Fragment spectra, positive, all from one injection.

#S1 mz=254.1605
84.961 = 231
103.075 = 681 [C5H11O2+]
117.055 = 1000 [C5H9O3+]
133.086 = 109 [C6H13O3+]
158.928 = 153
176.938 = 196
204.934 = 212
232.928 = 478
237.137 = 99
250.939 = 322
Assignment: C10H24NO6+; most likely C10H20O6 as [M+NH4]+. No structure assigned. RT 2.0 min.
Chance of each structure for C10H20O6 [M+NH4]+: 0.12 methyl 2-[2-[2-(2-methoxyethoxy)ethoxy]ethoxy]acetate, COCCOCCOCCOCC(=O)OC | 0.06 2-methoxyethyl 2-[2-(2-methoxyethoxy)ethoxy]acetate, COCCOCCOCC(=O)OCCOC | 0.03 3-[2-[2-(2-methoxyethoxy)ethoxy]ethoxy]propanoic acid, COCCOCCOCCOCCC(=O)O | 0.79 something else

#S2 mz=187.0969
79.054 = 136 [C6H7+]
81.070 = 234 [C6H9+]
88.022 = 128
95.086 = 392 [C7H11+ loss of C2H4O4]
105.070 = 122 [C8H9+ loss of CH6O4]
111.080 = 179 [C7H11O+ loss of C2H4O3]
123.080 = 1000 [C8H11O+ loss of CH2O2 + H2O]
125.096 = 148 [C8H13O+ loss of CH2O3]
141.091 = 160 [C8H13O2+ loss of CH2O2]
151.076 = 204 [C9H11O2+ loss of 2 H2O]
Assignment: Composition C9H15O4+; not identified further. RT 2.0 min.

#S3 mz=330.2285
76.076 = 66 [C3H10NO+]
81.070 = 68 [C6H9+]
84.081 = 61 [C5H10N+]
115.040 = 53
116.107 = 1000 [C6H14NO+]
117.112 = 73
123.117 = 266 [C9H15+]
171.152 = 61
207.127 = 39
330.228 = 459 [C17H32NO5+ precursor]
Assignment: C17H32NO5+; most likely C17H31NO5 as [M+H]+. No structure assigned. RT 2.1 min.
Chance of each structure for C17H31NO5 [M+H]+: 0.09 COCCN1C(C)(C)CC(OC(=O)CCCC(=O)O)CC1(C)C (in silico) | 0.06 COCCN1C(C)(C)CC(OC(=O)CCC(=O)OC)CC1(C)C (in silico) | 0.85 something else

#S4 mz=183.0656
84.960 = 144
95.049 = 693 [C6H7O+ loss of C3H4O3]
113.964 = 254
123.044 = 1000 [C7H7O2+ loss of C2H4O2]
124.047 = 94
131.974 = 107
140.047 = 265 [C7H8O3+•]
155.070 = 340 [C8H11O3+ loss of CO]
159.969 = 65
183.066 = 83 [C9H11O4+ precursor]
Assignment: Level 2: Syringaldehyde | C9H10O4 | [M+H]+ | c1(OC)cc(C=O)cc(OC)c1O. RT 2.3 min.

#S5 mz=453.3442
100.112 = 287 [C6H14N+]
140.070 = 103 [C7H10NO2+]
182.156 = 94
209.165 = 343 [C12H21N2O+]
210.149 = 289 [C12H20NO2+]
226.193 = 90
336.234 = 124
435.332 = 329 [C24H43N4O3+ loss of H2O]
436.344 = 151
453.343 = 1000 [C24H45N4O4+ precursor]
Assignment: Composition C24H45N4O4+; not identified further. RT 2.5 min.

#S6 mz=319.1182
89.060 = 197 [C4H9O2+]
133.086 = 105 [C6H13O3+]
149.060 = 369 [C9H9O2+]
151.039 = 558 [C8H7O3+]
177.055 = 1000 [C10H9O3+]
178.058 = 146
241.089 = 82
273.113 = 125 [C16H17O4+ loss of CH2O2]
301.075 = 86
301.113 = 87
Assignment: C17H19O6+; most likely C17H18O6 as [M+H]+. No structure assigned. RT 2.5 min.
Chance of each structure for C17H18O6 [M+H]+: 0.41 COc1cc(C(=O)C(CO)c2ccc(O)c(OC)c2)ccc1O | 0.18 Erone, COc1cc(C(=O)C(CO)Oc2ccccc2OC)ccc1O | 0.07 COc1ccc(C(=O)C(O)Cc2ccc(O)c(OC)c2)c(O)c1 | 0.04 COc1ccc(O)c(C(=O)C(CO)c2ccc(OC)c(O)c2)c1 | 0.30 something else

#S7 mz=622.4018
87.044 = 224 [C4H7O2+]
89.060 = 1000 [C4H9O2+]
131.072 = 84
133.086 = 554 [C6H13O3+]
134.091 = 33
177.112 = 186 [C8H17O4+]
Assignment: C27H60NO14+; most likely C27H56O14 as [M+NH4]+. No structure assigned. RT 2.6 min.
Chance of each structure for C27H56O14 [M+NH4]+: 0.30 COCCOCCOCCOCCOCCOCCOCCOCCOCCOCCOCCOCCOCCO | 0.04 CC(O)COCCOCCOCCOCCOCCOCCOCCOCCOCCOCCOCCOCCO (in silico) | 0.66 something else

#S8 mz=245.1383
83.086 = 217 [C6H11+]
97.101 = 784 [C7H13+]
107.086 = 254 [C8H11+]
124.087 = 880
125.096 = 1000 [C8H13O+]
135.082 = 144
171.102 = 175 [C9H15O3+ loss of C3H6O2]
189.112 = 884 [C9H17O4+ loss of C3H4O]
227.128 = 368 [C12H19O4+ loss of H2O]
245.137 = 976 [C12H21O5+ precursor]
Assignment: Composition C12H21O5+; not identified further. RT 2.6 min.

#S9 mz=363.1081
121.065 = 115 [C8H9O+]
135.044 = 111 [C8H7O2+]
137.060 = 92 [C8H9O2+]
149.060 = 449 [C9H9O2+]
151.039 = 1000 [C8H7O3+]
152.042 = 102
167.070 = 108 [C9H11O3+]
177.055 = 104 [C10H9O3+]
178.063 = 413 [C10H10O3+•]
196.073 = 252 [C10H12O4+•]
Assignment: C18H19O8+; most likely C18H18O8 as [M+H]+. No structure assigned. RT 2.6 min.
Chance of each structure for C18H18O8 [M+H]+: 0.18 COc1cc(C(=O)C(CO)Oc2ccc(C(=O)O)cc2OC)ccc1O (in silico) | 0.82 something else

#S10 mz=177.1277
91.054 = 127 [C7H7+ loss of C5H10O]
117.070 = 48 [C9H9+ loss of C3H8O]
119.049 = 310 [C8H7O+ loss of C4H10]
131.086 = 142 [C10H11+ loss of C2H6O]
147.044 = 133
149.096 = 76 [C10H13O+ loss of C2H4]
150.055 = 67
159.117 = 217 [C12H15+ loss of H2O]
161.060 = 84
177.127 = 1000 [C12H17O+ precursor]
Assignment: Composition C12H17O+; not identified further. RT 2.7 min.

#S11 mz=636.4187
87.044 = 385 [C4H7O2+]
89.060 = 1000 [C4H9O2+]
131.071 = 47 [C6H11O3+]
133.086 = 551 [C6H13O3+]
177.114 = 107 [C11H15NO+•]
178.887 = 48
195.956 = 49
440.840 = 58
447.353 = 65
Assignment: C28H62NO14+; most likely C28H58O14 as [M+NH4]+. No structure assigned. RT 2.8 min.
Chance of each structure for C28H58O14 [M+NH4]+: 0.19 CCOCCOCCOCCOCCOCCOCCOCCOCCOCCOCCOCCOCCOCCO | 0.13 OCCOCCOCCOCCOCCOCCOCCCCOCCOCCOCCOCCOCCOCCO (in silico) | 0.68 something else

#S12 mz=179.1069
91.054 = 230 [C7H7+ loss of C4H8O2]
97.991 = 138
116.002 = 105
119.049 = 315 [C8H7O+ loss of C3H8O]
119.086 = 488 [C9H11+ loss of C2H4O2]
121.065 = 289 [C8H9O+ loss of C3H6O]
133.065 = 154 [C9H9O+ loss of C2H6O]
161.096 = 1000 [C11H13O+ loss of H2O]
162.100 = 151
179.107 = 268 [C11H15O2+ precursor]
Assignment: C11H15O2+; most likely C11H14O2 as [M+H]+. No structure assigned. RT 2.8 min.

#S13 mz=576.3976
87.044 = 189 [C4H7O2+]
89.060 = 1000 [C4H9O2+]
90.064 = 36
131.072 = 78
133.086 = 729 [C6H13O3+]
134.089 = 59
175.099 = 38
177.112 = 180 [C8H17O4+]
327.207 = 38
447.355 = 37
Assignment: C26H58NO12+; most likely C26H54O12 as [M+NH4]+. No structure assigned. Likely class: Organooxygen compounds. RT 3.1 min.
Chance of each structure for C26H54O12 [M+NH4]+: 0.21 COCCOCCOCCOCCOCCOCCOCCOCCOCCOCCOCCOC(C)C | 0.09 CCCOCCOCCOCCOCCOCCOCCOCCOCCOCCOCCOCCOC | 0.04 CCCOCCOCCOCCOCC(COCCOCCOCCOC)OCCOCCOCCOC | 0.66 something else

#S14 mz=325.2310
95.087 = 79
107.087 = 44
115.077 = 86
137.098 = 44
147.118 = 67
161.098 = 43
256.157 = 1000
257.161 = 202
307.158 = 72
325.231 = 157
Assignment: Unknown. RT 3.1 min.

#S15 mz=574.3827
87.045 = 205 [C4H7O2+]
89.060 = 1000 [C4H9O2+]
115.076 = 71
131.072 = 84
133.086 = 790 [C6H13O3+]
140.070 = 191
159.067 = 85
177.115 = 205 [C11H15NO+•]
216.127 = 177
447.355 = 59
Assignment: Composition C26H56NO12+; not identified further. RT 3.1 min.

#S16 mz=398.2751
97.066 = 46 [C6H9O+]
103.075 = 128 [C5H11O2+]
115.075 = 165 [C6H11O2+]
117.091 = 140 [C6H13O2+]
129.056 = 33
131.070 = 1000 [C6H11O3+]
132.074 = 54
175.133 = 54 [C9H19O3+]
189.115 = 38
381.256 = 35
Assignment: C18H40NO8+; most likely C18H36O8 as [M+NH4]+. No structure assigned. RT 3.2 min.
Chance of each structure for C18H36O8 [M+NH4]+: 0.14 CC(O)COC(C)COC(C)COC(C)COC(C)COC(C)C(=O)O (in silico) | 0.05 CC(O)COC(C)COC(C)COC(C)C(=O)OC(C)COC(C)CO | 0.81 something else

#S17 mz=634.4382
87.044 = 219 [C4H7O2+]
89.060 = 1000 [C4H9O2+]
90.064 = 36
117.092 = 36
131.070 = 63 [C6H11O3+]
133.086 = 739 [C6H13O3+]
134.089 = 59
175.099 = 44
177.112 = 203 [C8H17O4+]
221.142 = 47
Assignment: C29H64NO13+; most likely C29H60O13 as [M+NH4]+. No structure assigned. RT 3.3 min.

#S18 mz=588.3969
87.045 = 162 [C4H7O2+]
89.060 = 1000 [C4H9O2+]
97.066 = 37
103.040 = 42 [C4H7O3+]
115.076 = 51 [C6H11O2+]
131.071 = 41 [C6H11O3+]
133.086 = 604 [C6H13O3+]
140.069 = 51
177.112 = 259 [C8H17O4+]
447.353 = 40
Assignment: C27H58NO12+; most likely C27H54O12 as [M+NH4]+. No structure assigned. RT 3.3 min.
Chance of each structure for C27H54O12 [M+NH4]+: 0.19 CC(C)OCCOCCOCCOCCOCCOCCOCCOCCOCCOCC(=O)OC(C)(C)C | 0.81 something else

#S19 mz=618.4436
87.044 = 53 [C4H7O2+]
89.060 = 1000 [C4H9O2+]
90.064 = 47
117.091 = 43 [C6H13O2+]
131.071 = 41 [C6H11O3+]
133.086 = 279 [C6H13O3+]
177.112 = 430 [C8H17O4+]
178.118 = 38
235.154 = 74 [C11H23O5+]
447.350 = 39
Assignment: C29H64NO12+; most likely C29H60O12 as [M+NH4]+. No structure assigned. RT 3.7 min.
Chance of each structure for C29H60O12 [M+NH4]+: 0.19 CC(CO)OCC(C)OCC(C)OCC(C)OCC(C)OCC(C)OCC(C)OCCOCCOCCOCCO (in silico) | 0.81 something else

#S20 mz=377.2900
81.070 = 542 [C6H9+]
83.086 = 302 [C6H11+]
93.070 = 300 [C7H9+]
95.086 = 535 [C7H11+]
107.086 = 356 [C8H11+]
109.101 = 332 [C8H13+]
147.117 = 342 [C11H15+]
305.247 = 1000 [C20H33O2+ loss of H8O4]
306.251 = 371
323.258 = 678 [C20H35O3+ loss of 3 H2O]
Assignment: C20H41O6+; most likely C20H40O6 as [M+H]+. No structure assigned. RT 3.8 min.

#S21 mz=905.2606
107.049 = 893 [C7H7O+]
121.028 = 792 [C7H5O2+]
199.075 = 586 [C13H11O2+]
215.070 = 1000 [C13H11O3+]
329.079 = 210
331.095 = 348 [C21H15O4+]
345.081 = 317 [C14H17O10+]
347.091 = 210 [C21H15O5+]
359.091 = 312 [C22H15O5+]
451.118 = 220 [C28H19O6+]
Assignment: C56H41O12+; most likely C56H40O12 as [M+H]+. No structure assigned. RT 4.0 min.

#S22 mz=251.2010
81.070 = 827 [C6H9+]
95.086 = 1000 [C7H11+]
104.107 = 371
107.086 = 397 [C8H11+]
109.101 = 716 [C8H13+]
121.103 = 370
133.101 = 354 [C10H13+]
233.154 = 384
233.190 = 337 [C16H25O+ loss of H2O]
251.201 = 970 [C16H27O2+ precursor]
Assignment: Composition C16H27O2+; not identified further. RT 4.0 min.

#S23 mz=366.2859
81.070 = 275 [C6H9+]
97.066 = 154 [C6H9O+]
99.080 = 422 [C6H11O+]
115.077 = 306
117.091 = 265 [C6H13O2+]
133.103 = 147
157.122 = 1000 [C9H17O2+]
187.078 = 150
331.194 = 135
349.264 = 219
Assignment: C18H40NO6+; most likely C18H36O6 as [M+NH4]+. No structure assigned. RT 4.1 min.

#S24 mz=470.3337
81.070 = 209 [C6H9+]
87.044 = 687 [C4H7O2+]
89.060 = 287 [C4H9O2+]
107.086 = 227 [C8H11+]
117.091 = 1000 [C6H13O2+]
119.087 = 174
133.086 = 246 [C6H13O3+]
133.103 = 175
175.135 = 306 [C12H17N+•]
447.350 = 284
Assignment: Composition C22H48NO9+; not identified further. RT 4.2 min.

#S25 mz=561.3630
95.086 = 7 [C7H11+]
107.086 = 5 [C8H11+]
159.118 = 5
177.057 = 6
561.362 = 1000 [C27H54NaO10+ precursor]
Assignment: C27H54NaO10+; most likely C27H54O10 as [M+Na]+. No structure assigned. This ion alone may not settle the call. RT 4.3 min.

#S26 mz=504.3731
95.086 = 166 [C7H11+]
107.086 = 180 [C8H11+]
109.101 = 139 [C8H13+]
119.086 = 165 [C9H11+]
133.103 = 152
147.119 = 230
301.217 = 141 [C20H29O2+]
369.279 = 150 [C25H37O2+]
441.337 = 1000 [C29H45O3+ loss of CH5NO2]
442.340 = 350
Assignment: C30H50NO5+; most likely C30H46O5 as [M+NH4]+. No structure assigned. RT 4.6 min.

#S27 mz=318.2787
91.054 = 16
134.097 = 15
170.191 = 30 [C11H24N+]
226.217 = 20 [C14H28NO+ loss of C7H8]
236.176 = 36
300.268 = 435 [C21H34N+ loss of H2O]
301.271 = 117
318.279 = 1000 [C21H36NO+ precursor]
Assignment: Composition C21H36NO+; not identified further. RT 4.7 min.

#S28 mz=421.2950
81.070 = 342 [C6H9+]
83.086 = 251 [C6H11+]
95.086 = 417 [C7H11+]
97.101 = 223 [C7H13+]
109.101 = 291 [C8H13+]
123.117 = 163 [C9H15+]
147.044 = 1000 [C9H7O2+]
148.047 = 95
159.117 = 88 [C12H15+]
165.055 = 176 [C9H9O3+]
Assignment: C25H41O5+; most likely C25H40O5 as [M+H]+. No structure assigned. RT 5.0 min.

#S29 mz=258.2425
81.070 = 357 [C6H9+]
83.086 = 541 [C6H11+]
95.086 = 395 [C7H11+]
97.101 = 361 [C7H13+]
109.101 = 337 [C8H13+]
135.117 = 366 [C10H15+]
149.133 = 449
205.195 = 490 [C15H25+ loss of 2 H2O + NH3]
223.206 = 340 [C15H27O+ loss of H2O + NH3]
240.232 = 1000 [C15H30NO+ loss of H2O]
Assignment: Composition C15H32NO2+; not identified further. RT 5.2 min.

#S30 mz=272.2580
81.070 = 352 [C6H9+]
83.086 = 627 [C6H11+]
95.086 = 368 [C7H11+]
97.101 = 563 [C7H13+]
109.101 = 275 [C8H13+]
121.101 = 319 [C9H13+]
135.117 = 363 [C10H15+]
219.211 = 497 [C16H27+ loss of 2 H2O + NH3]
237.221 = 471 [C16H29O+ loss of H2O + NH3]
254.248 = 1000 [C16H32NO+ loss of H2O]
Assignment: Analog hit: 16-hydroxypalmitic acid | O=C(O)CCCCCCCCCCCCCCCO | [M+H]+ | delta -0.9840 | +HN -O. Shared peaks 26, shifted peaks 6. Likely C16H33NO2, observed as [M+H]+. The formula is firmer than the structure. RT 5.3 min.

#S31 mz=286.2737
81.070 = 380 [C6H9+]
83.086 = 569 [C6H11+]
95.086 = 431 [C7H11+]
97.101 = 630 [C7H13+]
111.117 = 277 [C8H15+]
121.101 = 281 [C9H13+]
135.117 = 315 [C10H15+]
233.226 = 344 [C17H29+ loss of 2 H2O + NH3]
251.237 = 339 [C17H31O+ loss of H2O + NH3]
268.263 = 1000 [C17H34NO+ loss of H2O]
Assignment: Composition C17H36NO2+; not identified further. Likely class: Fatty Acyls. RT 5.5 min.

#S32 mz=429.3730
81.070 = 123 [C6H9+]
95.086 = 126 [C7H11+]
107.086 = 43 [C8H11+]
109.101 = 67 [C8H13+]
157.101 = 41 [C12H13+]
159.117 = 61 [C12H15+]
175.112 = 75 [C12H15O+]
393.352 = 51 [C29H45+ loss of 2 H2O]
411.362 = 105 [C29H47O+ loss of H2O]
429.373 = 1000 [C29H49O2+ precursor]
Assignment: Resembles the [M+H]+ spectrum of 7-Oxocholesterol (CC(C)CCCC(C)C1CCC2C3C(=O)C=C4CC(O)CCC4(C)C3CCC12C, m/z 401.3414); the precursor differs by +C2H4. (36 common, 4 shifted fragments) That gives C29H48O2 ([M+H]+). The scaffold is a hypothesis. RT 6.3 min.

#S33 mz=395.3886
81.070 = 825 [C6H9+]
83.086 = 958 [C6H11+]
85.101 = 1000 [C6H13+]
93.070 = 509 [C7H9+]
95.086 = 840 [C7H11+]
97.101 = 733 [C7H13+]
109.101 = 783 [C8H13+]
121.101 = 646 [C9H13+]
135.117 = 839 [C10H15+]
149.133 = 574 [C11H17+]
Assignment: Composition C26H51O2+; not identified further. RT 6.4 min.

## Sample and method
Sample origin: Zea mays
Instrument: Q-Exactive
Preparation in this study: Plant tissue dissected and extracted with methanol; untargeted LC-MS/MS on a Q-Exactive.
Treatment: untreated control
Extract: methanol
Material: corn plant tissue
Dataset: Corn-Bacillus Interaction V
